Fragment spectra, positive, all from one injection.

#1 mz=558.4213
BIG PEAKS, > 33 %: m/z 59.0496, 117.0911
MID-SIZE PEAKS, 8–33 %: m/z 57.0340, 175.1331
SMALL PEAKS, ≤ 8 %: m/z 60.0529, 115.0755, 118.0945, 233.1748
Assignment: PPG (9), CC(O)COC(C)COC(C)COC(C)COC(C)COC(C)COC(C)COC(C)COC(C)CO; C27H56O10, [M+NH4]+. No standard was run. Likely class: Organooxygen compounds. Retention time: 255 s.
Peaks:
- m/z 233.1748 C12H25O4+
- m/z 175.1331 C9H19O3+
- m/z 117.0911 C6H13O2+
- m/z 115.0755 C6H11O2+
- m/z 59.0496 C3H7O+
- m/z 57.0340 C3H5O+
Chance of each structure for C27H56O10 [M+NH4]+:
- PPG (9), CC(O)COC(C)COC(C)COC(C)COC(C)COC(C)COC(C)COC(C)COC(C)CO (97%)
- none of these (3%)

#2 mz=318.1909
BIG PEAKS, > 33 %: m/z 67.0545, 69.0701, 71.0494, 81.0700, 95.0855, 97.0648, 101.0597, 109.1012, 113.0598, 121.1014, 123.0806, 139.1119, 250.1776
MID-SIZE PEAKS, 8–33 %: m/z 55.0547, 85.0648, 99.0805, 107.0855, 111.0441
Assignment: Tentative composition C15H28NO6+. Retention time: 240 s.
Peaks:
- m/z 139.1119 C9H15O+
- m/z 113.0598 C6H9O2+
- m/z 111.0441 C6H7O2+
- m/z 109.1012 C8H13+
- m/z 107.0855 C8H11+
- m/z 101.0597 C5H9O2+
- m/z 99.0805 C6H11O+
- m/z 97.0648 C6H9O+
- m/z 95.0855 C7H11+
- m/z 85.0648 C5H9O+
- m/z 81.0700 C6H9+
- m/z 71.0494 C4H7O+
- m/z 69.0701 C5H9+
- m/z 67.0545 C5H7+
- m/z 55.0547 C4H7+

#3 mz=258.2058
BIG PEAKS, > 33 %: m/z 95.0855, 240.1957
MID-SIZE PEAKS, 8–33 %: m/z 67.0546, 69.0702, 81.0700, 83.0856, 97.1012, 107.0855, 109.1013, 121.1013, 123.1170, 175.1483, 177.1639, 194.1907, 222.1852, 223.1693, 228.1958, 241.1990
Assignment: Ion C14H28NO3+, likely [M+H]+ of C14H27NO3; structure open. Retention time: 243 s.
Peaks:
- m/z 240.1957 C14H26NO2+ (H2O lost)
- m/z 228.1958 C13H26NO2+ (CH2O lost)
- m/z 223.1693 C14H23O2+ (H2O + NH3 lost)
- m/z 222.1852 C14H24NO+ (2 H2O lost)
- m/z 194.1907 C13H24N+ (CH2O2 + H2O lost)
- m/z 177.1639 C13H21+ (CH7NO3 lost)
- m/z 175.1483 C13H19+ (CH9NO3 lost)
- m/z 109.1013 C8H13+
- m/z 107.0855 C8H11+
- m/z 97.1012 C7H13+
- m/z 95.0855 C7H11+
- m/z 83.0856 C6H11+
- m/z 81.0700 C6H9+
- m/z 69.0702 C5H9+
- m/z 67.0546 C5H7+
Chance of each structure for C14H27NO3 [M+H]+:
- 14-amino-14-oxotetradecanoic acid, NC(=O)CCCCCCCCCCCCC(=O)O (in silico) (12%)
- 14-amino-7-oxotetradecanoic acid, NCCCCCCCC(=O)CCCCCC(=O)O (6%)
- none of these (82%)

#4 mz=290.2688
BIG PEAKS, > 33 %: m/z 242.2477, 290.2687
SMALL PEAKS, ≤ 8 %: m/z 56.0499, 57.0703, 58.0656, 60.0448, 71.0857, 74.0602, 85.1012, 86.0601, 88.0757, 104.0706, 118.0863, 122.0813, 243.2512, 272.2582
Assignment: Ion C16H36NO3+, likely [M+H]+ of C16H35NO3; structure open. Retention time: 254 s.
Peaks:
- m/z 290.2687 precursor
- m/z 272.2582 C16H34NO2+ (H2O lost)
- m/z 242.2477 C15H32NO+ (CH4O2 lost)
- m/z 122.0813 C4H12NO3+
- m/z 118.0863 C5H12NO2+
- m/z 88.0757 C4H10NO+
- m/z 86.0601 C4H8NO+
- m/z 74.0602 C3H8NO+
- m/z 71.0857 C5H11+
- m/z 58.0656 C3H8N+
- m/z 57.0703 C4H9+
- m/z 56.0499 C3H6N+
Chance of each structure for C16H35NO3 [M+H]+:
- N,N-bis(2-hydroxyethyl)dodecan-1-amine oxide, CCCCCCCCCCCC[N+]([O-])(CCO)CCO (49%)
- none of these (51%)

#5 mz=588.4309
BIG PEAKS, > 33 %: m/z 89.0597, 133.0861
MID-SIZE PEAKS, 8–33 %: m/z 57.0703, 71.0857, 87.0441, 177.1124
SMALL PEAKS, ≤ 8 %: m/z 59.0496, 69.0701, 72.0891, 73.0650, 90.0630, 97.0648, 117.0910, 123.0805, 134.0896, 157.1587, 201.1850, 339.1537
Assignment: Ion C28H62NO11+, likely [M+NH4]+ of C28H58O11; structure open. Likely class: Organooxygen compounds. Retention time: 286 s.
Peaks:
- m/z 201.1850 C12H25O2+
- m/z 177.1124 C8H17O4+
- m/z 133.0861 C6H13O3+
- m/z 117.0910 C6H13O2+
- m/z 89.0597 C4H9O2+
- m/z 87.0441 C4H7O2+
- m/z 73.0650 C4H9O+
- m/z 71.0857 C5H11+
- m/z 69.0701 C5H9+
- m/z 59.0496 C3H7O+
- m/z 57.0703 C4H9+
Chance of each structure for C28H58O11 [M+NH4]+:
- CCCCCCCCOCCOCCOCCOCCOCCOCCOCCOCCOCCOCCO (50%)
- CCCCC(CC)COCCOCCOCCOCCOCCOCCOCCOCCOCCOCCO (6%)
- none of these (44%)

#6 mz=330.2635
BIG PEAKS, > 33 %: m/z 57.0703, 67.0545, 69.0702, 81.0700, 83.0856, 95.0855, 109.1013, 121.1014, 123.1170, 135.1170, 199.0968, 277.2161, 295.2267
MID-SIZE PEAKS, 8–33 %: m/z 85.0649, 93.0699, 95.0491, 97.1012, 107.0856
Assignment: Ion C18H36NO4+, likely [M+NH4]+ of C18H32O4; structure open. Retention time: 293 s.
Peaks:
- m/z 295.2267 C18H31O3+ (H2O + NH3 lost)
- m/z 277.2161 C18H29O2+ (2 H2O + NH3 lost)
- m/z 135.1170 C10H15+
- m/z 109.1013 C8H13+
- m/z 107.0856 C8H11+
- m/z 97.1012 C7H13+
- m/z 95.0855 C7H11+
- m/z 95.0491 C6H7O+
- m/z 93.0699 C7H9+
- m/z 85.0649 C5H9O+
- m/z 83.0856 C6H11+
- m/z 81.0700 C6H9+
- m/z 69.0702 C5H9+
- m/z 67.0545 C5H7+
- m/z 57.0703 C4H9+

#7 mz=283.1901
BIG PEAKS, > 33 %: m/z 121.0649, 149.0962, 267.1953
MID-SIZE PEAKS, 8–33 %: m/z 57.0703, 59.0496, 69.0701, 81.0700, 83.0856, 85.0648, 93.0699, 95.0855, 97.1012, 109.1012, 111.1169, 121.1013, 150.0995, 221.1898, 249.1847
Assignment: Ion C16H27O4+, likely [M+H]+ of C16H26O4; structure open. Retention time: 273 s.
Peaks:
- m/z 221.1898 C15H25O+ (CH2O3 lost)
- m/z 149.0962 C10H13O+
- m/z 121.0649 C8H9O+
- m/z 111.1169 C8H15+
- m/z 109.1012 C8H13+
- m/z 97.1012 C7H13+
- m/z 95.0855 C7H11+
- m/z 93.0699 C7H9+
- m/z 85.0648 C5H9O+
- m/z 83.0856 C6H11+
- m/z 81.0700 C6H9+
- m/z 69.0701 C5H9+
- m/z 59.0496 C3H7O+
- m/z 57.0703 C4H9+

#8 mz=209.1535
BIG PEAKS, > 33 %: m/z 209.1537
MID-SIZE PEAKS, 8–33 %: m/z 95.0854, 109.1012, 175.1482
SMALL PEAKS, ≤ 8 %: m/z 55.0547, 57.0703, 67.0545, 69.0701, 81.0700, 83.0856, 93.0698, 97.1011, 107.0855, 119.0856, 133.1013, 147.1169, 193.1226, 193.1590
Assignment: Ion C13H21O2+, likely [M+H]+ of C13H20O2; structure open. Retention time: 249 s.
Peaks:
- m/z 209.1537 precursor
- m/z 193.1226 C12H17O2+ (CH4 lost)
- m/z 147.1169 C11H15+ (C2H6O2 lost)
- m/z 133.1013 C10H13+ (C3H8O2 lost)
- m/z 119.0856 C9H11+ (C4H10O2 lost)
- m/z 109.1012 C8H13+
- m/z 107.0855 C8H11+
- m/z 97.1011 C7H13+
- m/z 95.0854 C7H11+
- m/z 93.0698 C7H9+
- m/z 83.0856 C6H11+
- m/z 81.0700 C6H9+
- m/z 69.0701 C5H9+
- m/z 67.0545 C5H7+
- m/z 57.0703 C4H9+
- m/z 55.0547 C4H7+

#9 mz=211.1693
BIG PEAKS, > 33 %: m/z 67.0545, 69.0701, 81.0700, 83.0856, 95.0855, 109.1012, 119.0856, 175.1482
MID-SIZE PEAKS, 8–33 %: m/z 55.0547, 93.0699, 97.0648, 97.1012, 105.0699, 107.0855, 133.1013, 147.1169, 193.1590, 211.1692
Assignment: The ion is C13H23O2+. Retention time: 241 s.
Peaks:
- m/z 211.1692 precursor
- m/z 193.1590 C13H21O+ (H2O lost)
- m/z 175.1482 C13H19+ (2 H2O lost)
- m/z 147.1169 C11H15+ (C2H8O2 lost)
- m/z 133.1013 C10H13+ (C3H10O2 lost)
- m/z 109.1012 C8H13+
- m/z 107.0855 C8H11+
- m/z 105.0699 C8H9+
- m/z 97.1012 C7H13+
- m/z 97.0648 C6H9O+
- m/z 95.0855 C7H11+
- m/z 93.0699 C7H9+
- m/z 83.0856 C6H11+
- m/z 81.0700 C6H9+
- m/z 69.0701 C5H9+
- m/z 67.0545 C5H7+
- m/z 55.0547 C4H7+

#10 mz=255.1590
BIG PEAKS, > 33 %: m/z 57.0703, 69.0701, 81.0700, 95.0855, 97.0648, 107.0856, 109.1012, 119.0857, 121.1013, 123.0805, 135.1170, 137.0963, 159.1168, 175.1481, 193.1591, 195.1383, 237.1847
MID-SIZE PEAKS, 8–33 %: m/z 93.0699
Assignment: The ion is C14H23O4+. Retention time: 239 s.
Peaks:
- m/z 195.1383 C12H19O2+ (C2H4O2 lost)
- m/z 193.1591 C13H21O+ (CH2O3 lost)
- m/z 175.1481 C13H19+ (CH4O4 lost)
- m/z 159.1168 C12H15+ (C2H8O4 lost)
- m/z 137.0963 C9H13O+
- m/z 135.1170 C10H15+
- m/z 119.0857 C9H11+
- m/z 109.1012 C8H13+
- m/z 107.0856 C8H11+
- m/z 97.0648 C6H9O+
- m/z 95.0855 C7H11+
- m/z 93.0699 C7H9+
- m/z 81.0700 C6H9+
- m/z 69.0701 C5H9+
- m/z 57.0703 C4H9+

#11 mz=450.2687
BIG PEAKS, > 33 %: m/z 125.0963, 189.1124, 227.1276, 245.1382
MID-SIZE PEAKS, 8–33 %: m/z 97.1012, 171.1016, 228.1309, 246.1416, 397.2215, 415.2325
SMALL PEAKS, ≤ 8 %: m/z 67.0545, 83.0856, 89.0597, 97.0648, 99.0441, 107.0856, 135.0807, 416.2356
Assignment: Tentative composition C21H40NO9+. Retention time: 239 s.
Peaks:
- m/z 415.2325 C21H35O8+ (H2O + NH3 lost)
- m/z 397.2215 C21H33O7+ (2 H2O + NH3 lost)
- m/z 245.1382 C12H21O5+
- m/z 227.1276 C12H19O4+
- m/z 189.1124 C9H17O4+
- m/z 171.1016 C9H15O3+
- m/z 135.0807 C9H11O+
- m/z 125.0963 C8H13O+
- m/z 107.0856 C8H11+
- m/z 99.0441 C5H7O2+
- m/z 97.1012 C7H13+
- m/z 97.0648 C6H9O+
- m/z 89.0597 C4H9O2+
- m/z 83.0856 C6H11+
- m/z 67.0545 C5H7+

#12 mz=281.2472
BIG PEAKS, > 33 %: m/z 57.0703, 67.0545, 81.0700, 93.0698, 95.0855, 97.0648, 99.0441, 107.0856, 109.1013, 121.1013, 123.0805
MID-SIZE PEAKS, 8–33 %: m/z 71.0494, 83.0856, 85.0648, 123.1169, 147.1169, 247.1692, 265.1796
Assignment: The ion is C18H33O2+. Retention time: 237 s.
Peaks:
- m/z 147.1169 C11H15+
- m/z 109.1013 C8H13+
- m/z 107.0856 C8H11+
- m/z 99.0441 C5H7O2+
- m/z 97.0648 C6H9O+
- m/z 95.0855 C7H11+
- m/z 93.0698 C7H9+
- m/z 85.0648 C5H9O+
- m/z 83.0856 C6H11+
- m/z 81.0700 C6H9+
- m/z 71.0494 C4H7O+
- m/z 67.0545 C5H7+
- m/z 57.0703 C4H9+

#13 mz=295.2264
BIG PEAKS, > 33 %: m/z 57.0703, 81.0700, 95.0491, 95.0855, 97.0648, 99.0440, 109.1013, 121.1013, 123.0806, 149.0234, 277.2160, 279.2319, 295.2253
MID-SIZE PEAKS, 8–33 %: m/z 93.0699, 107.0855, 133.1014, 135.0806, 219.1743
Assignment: The ion is C18H31O3+. Retention time: 273 s.
Peaks:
- m/z 295.2253 precursor
- m/z 277.2160 C18H29O2+ (H2O lost)
- m/z 219.1743 C15H23O+ (C3H8O2 lost)
- m/z 135.0806 C9H11O+
- m/z 133.1014 C10H13+
- m/z 109.1013 C8H13+
- m/z 107.0855 C8H11+
- m/z 99.0440 C5H7O2+
- m/z 97.0648 C6H9O+
- m/z 95.0855 C7H11+
- m/z 95.0491 C6H7O+
- m/z 93.0699 C7H9+
- m/z 81.0700 C6H9+
- m/z 57.0703 C4H9+

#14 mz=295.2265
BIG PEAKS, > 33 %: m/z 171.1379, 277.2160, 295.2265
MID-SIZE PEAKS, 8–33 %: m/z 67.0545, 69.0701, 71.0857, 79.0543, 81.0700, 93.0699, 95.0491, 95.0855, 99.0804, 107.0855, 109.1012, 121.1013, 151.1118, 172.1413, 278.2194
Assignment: The ion is C18H31O3+. Retention time: 244 s.
Peaks:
- m/z 295.2265 precursor
- m/z 277.2160 C18H29O2+ (H2O lost)
- m/z 171.1379 C10H19O2+
- m/z 151.1118 C10H15O+
- m/z 109.1012 C8H13+
- m/z 107.0855 C8H11+
- m/z 99.0804 C6H11O+
- m/z 95.0855 C7H11+
- m/z 95.0491 C6H7O+
- m/z 93.0699 C7H9+
- m/z 81.0700 C6H9+
- m/z 79.0543 C6H7+
- m/z 71.0857 C5H11+
- m/z 69.0701 C5H9+
- m/z 67.0545 C5H7+

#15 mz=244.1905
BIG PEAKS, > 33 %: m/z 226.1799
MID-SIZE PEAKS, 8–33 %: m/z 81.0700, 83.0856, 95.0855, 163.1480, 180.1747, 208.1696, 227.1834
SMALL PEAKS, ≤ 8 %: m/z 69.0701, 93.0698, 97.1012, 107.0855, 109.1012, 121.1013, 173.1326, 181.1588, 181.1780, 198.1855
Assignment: Ion C13H26NO3+, likely [M+H]+ of C13H25NO3; structure open. Likely class: Fatty Acyls. Retention time: 232 s.
Peaks:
- m/z 226.1799 C13H24NO2+ (H2O lost)
- m/z 208.1696 C13H22NO+ (2 H2O lost)
- m/z 198.1855 C12H24NO+ (CH2O2 lost)
- m/z 181.1588 C12H21O+ (CH5NO2 lost)
- m/z 180.1747 C12H22N+ (CH2O2 + H2O lost)
- m/z 173.1326 C13H17+ (H9NO3 lost)
- m/z 163.1480 C12H19+ (CH7NO3 lost)
- m/z 109.1012 C8H13+
- m/z 107.0855 C8H11+
- m/z 97.1012 C7H13+
- m/z 95.0855 C7H11+
- m/z 93.0698 C7H9+
- m/z 83.0856 C6H11+
- m/z 81.0700 C6H9+
- m/z 69.0701 C5H9+
Chance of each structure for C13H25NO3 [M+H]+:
- 13-amino-13-oxotridecanoic acid, NC(=O)CCCCCCCCCCCC(=O)O (in silico) (21%)
- none of these (79%)

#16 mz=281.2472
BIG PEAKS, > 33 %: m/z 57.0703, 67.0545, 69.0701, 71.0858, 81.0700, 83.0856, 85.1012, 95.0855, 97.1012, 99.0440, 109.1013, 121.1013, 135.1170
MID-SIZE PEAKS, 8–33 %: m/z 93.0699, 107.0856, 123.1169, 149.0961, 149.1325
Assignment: The ion is C18H33O2+. Retention time: 279 s.
Peaks:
- m/z 149.1325 C11H17+
- m/z 149.0961 C10H13O+
- m/z 135.1170 C10H15+
- m/z 109.1013 C8H13+
- m/z 107.0856 C8H11+
- m/z 99.0440 C5H7O2+
- m/z 97.1012 C7H13+
- m/z 95.0855 C7H11+
- m/z 93.0699 C7H9+
- m/z 85.1012 C6H13+
- m/z 83.0856 C6H11+
- m/z 81.0700 C6H9+
- m/z 71.0858 C5H11+
- m/z 69.0701 C5H9+
- m/z 67.0545 C5H7+
- m/z 57.0703 C4H9+

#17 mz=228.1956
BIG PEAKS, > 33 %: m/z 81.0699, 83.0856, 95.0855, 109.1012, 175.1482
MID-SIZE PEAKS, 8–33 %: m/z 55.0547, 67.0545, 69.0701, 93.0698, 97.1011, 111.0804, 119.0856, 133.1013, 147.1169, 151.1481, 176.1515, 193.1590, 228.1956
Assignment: The ion is C13H26NO2+. Retention time: 241 s.
Peaks:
- m/z 228.1956 precursor
- m/z 193.1590 C13H21O+ (H2O + NH3 lost)
- m/z 175.1482 C13H19+ (2 H2O + NH3 lost)
- m/z 151.1481 C11H19+ (C2H7NO2 lost)
- m/z 147.1169 C11H15+ (C2H11NO2 lost)
- m/z 133.1013 C10H13+ (C3H13NO2 lost)
- m/z 119.0856 C9H11+
- m/z 111.0804 C7H11O+
- m/z 109.1012 C8H13+
- m/z 97.1011 C7H13+
- m/z 95.0855 C7H11+
- m/z 93.0698 C7H9+
- m/z 83.0856 C6H11+
- m/z 81.0699 C6H9+
- m/z 69.0701 C5H9+
- m/z 67.0545 C5H7+
- m/z 55.0547 C4H7+

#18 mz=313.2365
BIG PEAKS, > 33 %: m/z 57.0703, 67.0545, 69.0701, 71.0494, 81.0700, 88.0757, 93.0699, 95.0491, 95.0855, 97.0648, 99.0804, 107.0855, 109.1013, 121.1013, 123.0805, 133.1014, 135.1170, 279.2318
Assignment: The ion is C18H33O4+. Retention time: 241 s.
Peaks:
- m/z 135.1170 C10H15+
- m/z 133.1014 C10H13+
- m/z 109.1013 C8H13+
- m/z 107.0855 C8H11+
- m/z 99.0804 C6H11O+
- m/z 97.0648 C6H9O+
- m/z 95.0855 C7H11+
- m/z 95.0491 C6H7O+
- m/z 93.0699 C7H9+
- m/z 81.0700 C6H9+
- m/z 71.0494 C4H7O+
- m/z 69.0701 C5H9+
- m/z 67.0545 C5H7+
- m/z 57.0703 C4H9+

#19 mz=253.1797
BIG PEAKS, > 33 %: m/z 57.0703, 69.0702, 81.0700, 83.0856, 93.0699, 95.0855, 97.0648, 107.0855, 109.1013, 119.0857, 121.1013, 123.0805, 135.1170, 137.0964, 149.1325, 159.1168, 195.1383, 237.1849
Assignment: The ion is C15H25O3+. Retention time: 257 s.
Peaks:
- m/z 195.1383 C12H19O2+ (C3H6O lost)
- m/z 159.1168 C12H15+ (C3H10O3 lost)
- m/z 149.1325 C11H17+
- m/z 137.0964 C9H13O+
- m/z 135.1170 C10H15+
- m/z 119.0857 C9H11+
- m/z 109.1013 C8H13+
- m/z 107.0855 C8H11+
- m/z 97.0648 C6H9O+
- m/z 95.0855 C7H11+
- m/z 93.0699 C7H9+
- m/z 83.0856 C6H11+
- m/z 81.0700 C6H9+
- m/z 69.0702 C5H9+
- m/z 57.0703 C4H9+

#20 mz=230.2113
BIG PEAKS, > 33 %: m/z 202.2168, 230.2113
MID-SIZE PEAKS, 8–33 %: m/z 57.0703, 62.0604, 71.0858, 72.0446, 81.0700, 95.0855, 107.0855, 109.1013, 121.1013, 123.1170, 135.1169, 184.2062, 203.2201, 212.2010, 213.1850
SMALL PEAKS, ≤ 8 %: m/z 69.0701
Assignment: The ion is C13H28NO2+. Retention time: 284 s.
Peaks:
- m/z 230.2113 precursor
- m/z 213.1850 C13H25O2+ (NH3 lost)
- m/z 212.2010 C13H26NO+ (H2O lost)
- m/z 202.2168 C12H28NO+ (CO lost)
- m/z 184.2062 C12H26N+ (CH2O2 lost)
- m/z 135.1169 C10H15+ (C3H13NO2 lost)
- m/z 109.1013 C8H13+
- m/z 107.0855 C8H11+
- m/z 95.0855 C7H11+
- m/z 81.0700 C6H9+
- m/z 72.0446 C3H6NO+
- m/z 71.0858 C5H11+
- m/z 69.0701 C5H9+
- m/z 62.0604 C2H8NO+
- m/z 57.0703 C4H9+

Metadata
MS platform: Q Exactive
This injection: run type: blank
Study: Schizophrenia and aging study
Keywords: Metabolomics, Stool, LC/MS
MassIVE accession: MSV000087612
